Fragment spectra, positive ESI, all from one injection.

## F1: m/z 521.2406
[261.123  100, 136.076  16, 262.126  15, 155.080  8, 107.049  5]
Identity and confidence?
Ion formula C28H33N4O6+; adduct and structure open. Confidence 1.00. Observed at 92 s.
Assigned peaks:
261.123 C14H17N2O3+
136.076 C8H10NO+
107.049 C7H7O+

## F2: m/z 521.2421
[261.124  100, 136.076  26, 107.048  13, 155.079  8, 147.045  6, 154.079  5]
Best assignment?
Ion formula C28H33N4O6+; adduct and structure open. Confidence 1.00. Observed at 93 s.
Assigned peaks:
261.124 C14H17N2O3+
136.076 C8H10NO+
107.048 C7H7O+

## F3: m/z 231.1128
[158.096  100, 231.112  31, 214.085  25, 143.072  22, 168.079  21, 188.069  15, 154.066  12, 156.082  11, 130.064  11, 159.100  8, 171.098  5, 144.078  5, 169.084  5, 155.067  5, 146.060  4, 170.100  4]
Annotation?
C13H14N2O2, [M+H]+: Tetrahydroharman-3-carboxylic acid or an isomer (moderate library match). CC1NC(C(=O)O)Cc2c1[nH]c1ccccc21. Observed at 99 s.
Assigned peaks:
231.112 C13H15N2O2+ (precursor)
214.085 C13H12NO2+ (NH3 lost)
188.069 C11H10NO2+ (C2H5N lost)
158.096 C11H12N+ (C2H3NO2 lost)
154.066 C11H8N+ (C2H7NO2 lost)
146.060 C9H8NO+ (C4H7NO lost)
143.072 C10H9N+•
130.064 C9H8N+ (C4H7NO2 lost)

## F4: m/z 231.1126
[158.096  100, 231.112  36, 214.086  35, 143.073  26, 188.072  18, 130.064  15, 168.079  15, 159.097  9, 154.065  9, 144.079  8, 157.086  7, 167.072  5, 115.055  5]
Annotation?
[M+H]+ of Tetrahydroharman-3-carboxylic acid (C13H14N2O2); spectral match. CC1NC(C(=O)O)Cc2c1[nH]c1ccccc21 Isomers are not excluded. Observed at 101 s.
Assigned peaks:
231.112 C13H15N2O2+ (precursor)
214.086 C13H12NO2+ (NH3 lost)
158.096 C11H12N+ (C2H3NO2 lost)
154.065 C11H8N+ (C2H7NO2 lost)
143.073 C10H9N+•
130.064 C9H8N+ indolylmethyl (quinolinium)
115.055 C9H7+ (C4H8N2O2 lost)

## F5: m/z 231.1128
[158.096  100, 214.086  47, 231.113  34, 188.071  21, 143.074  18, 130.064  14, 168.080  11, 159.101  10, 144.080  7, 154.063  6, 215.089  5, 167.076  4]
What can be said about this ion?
C13H14N2O2, seen as [M+H]+. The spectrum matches Tetrahydroharman-3-carboxylic acid, C1(C)NC(C(=O)O)Cc2c1[nH]c1ccccc21 (MSI level 2). Observed at 101 s.
Assigned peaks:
231.113 C13H15N2O2+ (precursor)
214.086 C13H12NO2+ (NH3 lost)
188.071 C11H10NO2+ (C2H5N lost)
168.080 C12H10N+ (CH5NO2 lost)
158.096 C11H12N+ (C2H3NO2 lost)
154.063 C11H8N+ (C2H7NO2 lost)
144.080 C10H10N+ (C3H5NO2 lost)
143.074 C10H9N+•
130.064 C9H8N+ indolylmethyl (quinolinium)

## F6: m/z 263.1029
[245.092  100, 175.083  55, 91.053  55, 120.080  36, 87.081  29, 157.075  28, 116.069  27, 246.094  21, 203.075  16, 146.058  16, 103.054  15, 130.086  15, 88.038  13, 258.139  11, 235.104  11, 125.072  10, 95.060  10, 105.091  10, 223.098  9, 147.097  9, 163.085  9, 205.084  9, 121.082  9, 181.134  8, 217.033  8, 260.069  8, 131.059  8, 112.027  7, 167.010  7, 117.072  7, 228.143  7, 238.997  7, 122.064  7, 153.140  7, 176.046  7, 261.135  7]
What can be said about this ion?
Likely formula C13H14N2O4 ([M+H]+, ion C13H15N2O4+). Confidence 0.84. Observed at 108 s.
Ranked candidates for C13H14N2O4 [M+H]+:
O=C(O)CC1NC(=O)C(Cc2ccccc2)NC1=O 18%
CC1(c2ccccc2)NC(=O)N(CCC(=O)O)C1=O 5%
3-(2,4-dioxo-1,3-diazinan-1-yl)-4-ethylbenzoic acid, CCc1ccc(C(=O)O)cc1N1CCC(=O)NC1=O 4%
something else 73%
Assigned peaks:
245.092 C13H13N2O3+ (H2O lost)
205.084 C12H13O3+ (CH2N2O lost)
163.085 C9H11N2O+ (C4H4O3 lost)
157.075 C10H9N2+ (C3H6O4 lost)
131.059 C8H7N2+ (C5H8O4 lost)
116.069 C5H10NO2+ (C8H5NO2 lost)
103.054 C8H7+ (C5H8N2O4 lost)
95.060 C5H7N2+ (C8H8O4 lost)
91.053 C7H7+ (C6H8N2O4 lost)
88.038 C3H6NO2+ (C10H9NO2 lost)
87.081 C5H11O+ (C8H4N2O3 lost)

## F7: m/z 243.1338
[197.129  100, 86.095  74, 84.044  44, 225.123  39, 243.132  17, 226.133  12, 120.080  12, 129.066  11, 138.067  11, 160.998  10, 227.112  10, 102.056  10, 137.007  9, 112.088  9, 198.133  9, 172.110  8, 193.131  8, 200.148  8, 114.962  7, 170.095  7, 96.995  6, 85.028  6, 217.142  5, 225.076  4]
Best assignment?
Likely formula C11H18N2O4 ([M+H]+, ion C11H19N2O4+). Confidence 0.79. Observed at 110 s.
Ranked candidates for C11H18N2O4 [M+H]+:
3-(5-butan-2-yl-3,6-dioxopiperazin-2-yl)propanoic acid, CCC(C)C1NC(=O)C(CCC(=O)O)NC1=O 7%
PyroglutamylIsoleucine, CCC(C)C(NC(=O)C1CCC(=O)N1)C(=O)O 6%
Pyroglutamylleucine, CC(C)CC(NC(=O)C1CCC(=O)N1)C(=O)O 5%
something else 82%
Assigned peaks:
243.132 C11H19N2O4+ (precursor)
225.123 C11H17N2O3+ (H2O lost)
197.129 C10H17N2O2+ (CH2O2 lost)
138.067 C8H10O2+•
129.066 C5H9N2O2+ (C6H10O2 lost)
86.095 C5H12N+ (C6H7NO4 lost)
85.028 C4H5O2+ (C7H14N2O2 lost)
84.044 C4H6NO+ (C7H13NO3 lost)

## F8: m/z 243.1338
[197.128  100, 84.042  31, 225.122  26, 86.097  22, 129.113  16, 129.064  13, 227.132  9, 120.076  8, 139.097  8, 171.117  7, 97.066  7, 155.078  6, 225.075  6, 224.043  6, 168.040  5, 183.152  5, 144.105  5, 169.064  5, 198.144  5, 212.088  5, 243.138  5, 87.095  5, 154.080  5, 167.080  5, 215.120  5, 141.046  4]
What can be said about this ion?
Likely formula C11H18N2O4 ([M+H]+, ion C11H19N2O4+). Confidence 0.90. Observed at 111 s.
Ranked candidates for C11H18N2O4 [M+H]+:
Pyroglutamylleucine, CC(C)CC(NC(=O)C1CCC(=O)N1)C(=O)O 38%
PyroglutamylIsoleucine, CCC(C)C(NC(=O)C1CCC(=O)N1)C(=O)O 20%
something else 42%
Assigned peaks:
225.122 C11H17N2O3+ (H2O lost)
197.128 C10H17N2O2+ (CH2O2 lost)
167.080 C8H11N2O2+ (C3H8O2 lost)
97.066 C6H9O+ (C5H10N2O3 lost)
86.097 C5H12N+ (C6H7NO4 lost)

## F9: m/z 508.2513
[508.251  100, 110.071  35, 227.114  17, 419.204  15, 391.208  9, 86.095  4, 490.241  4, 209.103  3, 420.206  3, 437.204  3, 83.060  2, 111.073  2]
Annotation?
Likely formula C22H33N7O7 ([M+H]+, ion C22H34N7O7+). Confidence 0.92. Observed at 123 s.
Ranked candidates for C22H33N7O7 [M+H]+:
CCC(C)C(NC(=O)CNC(=O)C1CCC(=O)N1)C(=O)NC(Cc1cnc[nH]1)C(=O)NC(C)C(=O)O (in silico) 21%
something else 79%
Assigned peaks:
508.251 C22H34N7O7+ (precursor)
490.241 C22H32N7O6+ (H2O lost)
437.204 C20H29N4O7+ (C2H5N3 lost)
419.204 C19H27N6O5+ (C3H7NO2 lost)
391.208 C18H27N6O4+ (C4H7NO3 lost)
227.114 C9H15N4O3+
209.103 C9H13N4O2+
110.071 C5H8N3+
83.060 C4H7N2+

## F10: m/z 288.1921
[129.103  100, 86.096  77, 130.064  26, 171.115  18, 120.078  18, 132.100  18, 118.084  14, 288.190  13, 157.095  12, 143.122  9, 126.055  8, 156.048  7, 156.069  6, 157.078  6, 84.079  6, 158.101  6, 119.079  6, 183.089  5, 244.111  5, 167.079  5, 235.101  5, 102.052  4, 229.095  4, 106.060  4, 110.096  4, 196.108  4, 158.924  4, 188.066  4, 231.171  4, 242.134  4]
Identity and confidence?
Likely formula C13H25N3O4 ([M+H]+, ion C13H26N3O4+). Confidence 0.91. Observed at 124 s.
Ranked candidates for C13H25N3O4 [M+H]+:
Gly-Val-Leu, CC(C)CC(NC(=O)C(NC(=O)CN)C(C)C)C(=O)O 10%
Gly-Leu-Val, CC(C)CC(NC(=O)CN)C(=O)NC(C(=O)O)C(C)C 8%
Leu-Gly-Val, CC(C)CC(N)C(=O)NCC(=O)NC(C(=O)O)C(C)C 7%
Gly-Ile-Val, CCC(C)C(NC(=O)CN)C(=O)NC(C(=O)O)C(C)C 6%
Gly-Val-Ile, CCC(C)C(NC(=O)C(NC(=O)CN)C(C)C)C(=O)O 5%
something else 64%
Assigned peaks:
288.190 C13H26N3O4+ (precursor)
231.171 C11H23N2O3+ (C2H3NO lost)
188.066 C6H10N3O4+ (C7H16 lost)
132.100 C6H14NO2+ (C7H12N2O2 lost)
130.064 C9H8N+ (C4H18N2O4 lost)
129.103 C6H13N2O+ (C7H13NO3 lost)
126.055 C6H8NO2+ (C7H18N2O2 lost)
110.096 C7H12N+ (C6H14N2O4 lost)
86.096 C5H12N+

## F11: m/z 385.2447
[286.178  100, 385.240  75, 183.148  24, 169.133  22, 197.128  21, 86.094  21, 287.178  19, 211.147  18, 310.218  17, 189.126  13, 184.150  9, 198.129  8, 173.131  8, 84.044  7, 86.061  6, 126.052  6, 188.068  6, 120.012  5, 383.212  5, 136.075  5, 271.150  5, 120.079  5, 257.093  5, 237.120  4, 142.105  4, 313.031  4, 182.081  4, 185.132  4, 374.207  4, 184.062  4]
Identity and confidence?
Likely formula C18H32N4O5 ([M+H]+, ion C18H33N4O5+). Likely class: Polypeptides. Confidence 0.91. Observed at 125 s.
Ranked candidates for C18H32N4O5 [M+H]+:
CC(C)CC(NC(=O)C1CCCN1C(=O)C(N)C(C)C)C(=O)NCC(=O)O (in silico) 7%
CCC(C)C(NC(=O)C1CCCN1C(=O)C(N)C(C)C)C(=O)NCC(=O)O (in silico) 4%
something else 89%
Assigned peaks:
385.240 C18H33N4O5+ (precursor)
237.120 C7H17N4O5+ (C11H16 lost)
211.147 C16H19+ (C2H14N4O5 lost)
197.128 C10H17N2O2+ (C8H16N2O3 lost)
189.126 C13H17O+ (C5H16N4O4 lost)
185.132 C14H17+
183.148 C10H19N2O+
182.081 C9H12NO3+
173.131 C13H17+
169.133 C9H17N2O+
136.075 C8H10NO+
86.061 C4H8NO+
84.044 C4H6NO+

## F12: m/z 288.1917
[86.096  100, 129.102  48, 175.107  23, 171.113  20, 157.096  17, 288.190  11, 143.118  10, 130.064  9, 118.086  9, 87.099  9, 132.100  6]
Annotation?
Likely formula C13H25N3O4 ([M+H]+, ion C13H26N3O4+). Confidence 0.98. Observed at 125 s.
Ranked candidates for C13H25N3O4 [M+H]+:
Gly-Val-Leu, CC(C)CC(NC(=O)C(NC(=O)CN)C(C)C)C(=O)O 10%
Gly-Leu-Val, CC(C)CC(NC(=O)CN)C(=O)NC(C(=O)O)C(C)C 8%
Leu-Gly-Val, CC(C)CC(N)C(=O)NCC(=O)NC(C(=O)O)C(C)C 7%
Gly-Ile-Val, CCC(C)C(NC(=O)CN)C(=O)NC(C(=O)O)C(C)C 6%
Gly-Val-Ile, CCC(C)C(NC(=O)C(NC(=O)CN)C(C)C)C(=O)O 5%
something else 64%
Assigned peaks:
288.190 C13H26N3O4+ (precursor)
175.107 C7H15N2O3+ (C6H11NO lost)
171.113 C8H15N2O2+ (C5H11NO2 lost)
157.096 C7H13N2O2+ (C6H13NO2 lost)
143.118 C7H15N2O+ (C6H11NO3 lost)
130.064 C9H8N+ (C4H18N2O4 lost)
129.102 C6H13N2O+ (C7H13NO3 lost)
118.086 C5H12NO2+ (C8H14N2O2 lost)
86.096 C5H12N+

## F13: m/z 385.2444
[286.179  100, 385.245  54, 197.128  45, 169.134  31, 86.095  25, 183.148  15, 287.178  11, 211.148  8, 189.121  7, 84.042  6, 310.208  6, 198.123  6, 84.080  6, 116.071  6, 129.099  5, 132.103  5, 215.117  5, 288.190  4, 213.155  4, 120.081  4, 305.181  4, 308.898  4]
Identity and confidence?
Likely formula C18H32N4O5 ([M+H]+, ion C18H33N4O5+). Confidence 0.94. Observed at 125 s.
Ranked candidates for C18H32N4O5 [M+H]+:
CC(C)CC(NC(=O)C1CCCN1C(=O)C(N)C(C)C)C(=O)NCC(=O)O (in silico) 15%
CCC(C)C(NC(=O)C1CCCN1C(=O)C(N)C(C)C)C(=O)NCC(=O)O (in silico) 4%
something else 81%
Assigned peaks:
385.245 C18H33N4O5+ (precursor)
305.181 C12H25N4O5+ (C6H8 lost)
288.190 C13H26N3O4+ (C5H7NO lost)
211.148 C16H19+ (C2H14N4O5 lost)
198.123 C9H16N3O2+ (C9H17NO3 lost)
197.128 C10H17N2O2+ (C8H16N2O3 lost)
183.148 C10H19N2O+
169.134 C9H17N2O+
116.071 C5H10NO2+
86.095 C5H12N+
84.080 C5H10N+

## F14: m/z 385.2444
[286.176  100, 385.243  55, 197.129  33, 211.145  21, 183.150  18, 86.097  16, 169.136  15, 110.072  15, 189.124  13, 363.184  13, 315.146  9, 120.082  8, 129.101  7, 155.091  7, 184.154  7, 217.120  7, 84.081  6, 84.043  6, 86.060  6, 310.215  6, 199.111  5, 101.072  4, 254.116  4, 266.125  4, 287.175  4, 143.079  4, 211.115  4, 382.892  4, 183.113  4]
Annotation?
Likely formula C18H32N4O5 ([M+H]+, ion C18H33N4O5+). Confidence 0.96. Observed at 127 s.
Ranked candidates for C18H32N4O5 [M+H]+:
CC(C)CC(NC(=O)C1CCCN1C(=O)C(N)C(C)C)C(=O)NCC(=O)O (in silico) 15%
CCC(C)C(NC(=O)C1CCCN1C(=O)C(N)C(C)C)C(=O)NCC(=O)O (in silico) 4%
something else 81%
Assigned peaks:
385.243 C18H33N4O5+ (precursor)
287.175 C17H23N2O2+ (CH10N2O3 lost)
286.176 C13H24N3O4+ (C5H9NO lost)
199.111 C14H15O+ (C4H18N4O4 lost)
197.129 C10H17N2O2+ (C8H16N2O3 lost)
189.124 C8H17N2O3+ (C10H16N2O2 lost)
183.150 C10H19N2O+
183.113 C9H15N2O2+
155.091 C6H11N4O+
129.101 C6H13N2O+
110.072 C5H8N3+
101.072 C4H9N2O+
86.097 C5H12N+
86.060 C4H8NO+
84.081 C5H10N+

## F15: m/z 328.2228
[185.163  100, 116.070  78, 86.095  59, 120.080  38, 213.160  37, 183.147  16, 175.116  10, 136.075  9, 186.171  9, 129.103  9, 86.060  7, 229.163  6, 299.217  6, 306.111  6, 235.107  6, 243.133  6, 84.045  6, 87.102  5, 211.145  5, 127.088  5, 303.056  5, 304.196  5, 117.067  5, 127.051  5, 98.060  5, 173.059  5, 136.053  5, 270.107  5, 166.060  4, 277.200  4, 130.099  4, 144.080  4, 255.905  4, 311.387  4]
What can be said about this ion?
Likely formula C16H29N3O4 ([M+H]+, ion C16H30N3O4+). Confidence 0.94. Observed at 128 s.
Ranked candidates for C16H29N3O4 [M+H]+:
Val-Leu-Pro, CC(C)CC(NC(=O)C(N)C(C)C)C(=O)N1CCCC1C(=O)O 4%
Leu-Val-Pro, CC(C)CC(N)C(=O)NC(C(=O)N1CCCC1C(=O)O)C(C)C 4%
Val-Ile-Pro, CCC(C)C(NC(=O)C(N)C(C)C)C(=O)N1CCCC1C(=O)O 3%
Ile-Val-Pro, CCC(C)C(N)C(=O)NC(C(=O)N1CCCC1C(=O)O)C(C)C 3%
something else 86%
Assigned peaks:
243.133 C11H19N2O4+ (C5H11N lost)
213.160 C11H21N2O2+ (C5H9NO2 lost)
211.145 C11H19N2O2+ (C5H11NO2 lost)
185.163 C10H21N2O+ (C6H9NO3 lost)
173.059 C11H9O2+ (C5H21N3O2 lost)
166.060 C7H8N3O2+ (C9H22O2 lost)
144.080 C10H10N+ (C6H20N2O4 lost)
136.075 C8H10NO+ (C8H20N2O3 lost)
129.103 C6H13N2O+ (C10H17NO3 lost)
127.051 C5H7N2O2+
117.067 C4H9N2O2+
116.070 C5H10NO2+
98.060 C5H8NO+
86.060 C4H8NO+
84.045 C4H6NO+

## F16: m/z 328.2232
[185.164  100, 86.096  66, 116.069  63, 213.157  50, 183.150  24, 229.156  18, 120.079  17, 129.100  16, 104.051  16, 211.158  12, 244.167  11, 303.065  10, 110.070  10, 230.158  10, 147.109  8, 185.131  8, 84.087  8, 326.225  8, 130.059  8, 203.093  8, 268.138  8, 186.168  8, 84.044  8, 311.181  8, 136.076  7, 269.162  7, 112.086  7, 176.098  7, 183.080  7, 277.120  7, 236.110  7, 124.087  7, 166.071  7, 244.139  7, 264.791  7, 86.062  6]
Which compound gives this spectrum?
Likely formula C16H29N3O4 ([M+H]+, ion C16H30N3O4+). Confidence 0.93. Observed at 129 s.
Ranked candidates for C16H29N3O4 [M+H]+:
Val-Leu-Pro, CC(C)CC(NC(=O)C(N)C(C)C)C(=O)N1CCCC1C(=O)O 4%
Leu-Val-Pro, CC(C)CC(N)C(=O)NC(C(=O)N1CCCC1C(=O)O)C(C)C 4%
Val-Ile-Pro, CCC(C)C(NC(=O)C(N)C(C)C)C(=O)N1CCCC1C(=O)O 3%
Ile-Val-Pro, CCC(C)C(N)C(=O)NC(C(=O)N1CCCC1C(=O)O)C(C)C 3%
something else 86%
Assigned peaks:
229.156 C14H19N3+•
185.164 C10H21N2O+ (C6H9NO3 lost)
185.131 C14H17+ (C2H13N3O4 lost)
183.150 C10H19N2O+ (C6H11NO3 lost)
136.076 C8H10NO+ (C8H20N2O3 lost)
124.087 C6H10N3+
116.069 C5H10NO2+
112.086 C5H10N3+
110.070 C5H8N3+
86.096 C5H12N+
84.044 C4H6NO+

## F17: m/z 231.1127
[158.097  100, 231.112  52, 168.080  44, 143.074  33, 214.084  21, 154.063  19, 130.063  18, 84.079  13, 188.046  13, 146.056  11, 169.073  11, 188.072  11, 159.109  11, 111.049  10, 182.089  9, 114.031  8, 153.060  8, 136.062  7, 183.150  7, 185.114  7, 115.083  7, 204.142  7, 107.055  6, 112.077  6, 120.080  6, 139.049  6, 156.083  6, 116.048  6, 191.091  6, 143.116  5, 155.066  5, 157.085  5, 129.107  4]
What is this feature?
Likely formula C13H14N2O2 ([M+H]+, ion C13H15N2O2+). Confidence 0.94. Observed at 133 s.
Ranked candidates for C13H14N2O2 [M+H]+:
Tetrahydroharman-3-carboxylic acid, CC1NC(C(=O)O)Cc2c1[nH]c1ccccc21 21%
something else 79%
Assigned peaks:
231.112 C13H15N2O2+ (precursor)
214.084 C13H12NO2+ (NH3 lost)
168.080 C12H10N+ (CH5NO2 lost)
158.097 C11H12N+ (C2H3NO2 lost)
139.049 C6H7N2O2+ (C7H8 lost)

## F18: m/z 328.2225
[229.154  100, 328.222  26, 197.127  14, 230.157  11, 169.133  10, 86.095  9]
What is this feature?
Likely formula C16H29N3O4 ([M+H]+, ion C16H30N3O4+). Confidence 0.98. Observed at 137 s.
Ranked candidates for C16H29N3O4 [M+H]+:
Diprotin B, CC(C)CC(NC(=O)C1CCCN1C(=O)C(N)C(C)C)C(=O)O 44%
CCC(C)C(NC(=O)C1CCCN1C(=O)C(N)C(C)C)C(=O)O 30%
something else 26%
Assigned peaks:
328.222 C16H30N3O4+ (precursor)
229.154 C11H21N2O3+ (C5H9NO lost)
197.127 C10H17N2O2+ (C6H13NO2 lost)
169.133 C9H17N2O+ (C7H13NO3 lost)
86.095 C5H12N+

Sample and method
Study organism: Homo sapiens
MS platform: maXis
Method: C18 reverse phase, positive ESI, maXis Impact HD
Extract: SPE, 100% methanol elution
Medium: reinforced clostridial medium
Material: culture supernatant
Strain: Enterococcus faecalis S613
Setting: aerobic
Project: HMP cultures full set
Accession: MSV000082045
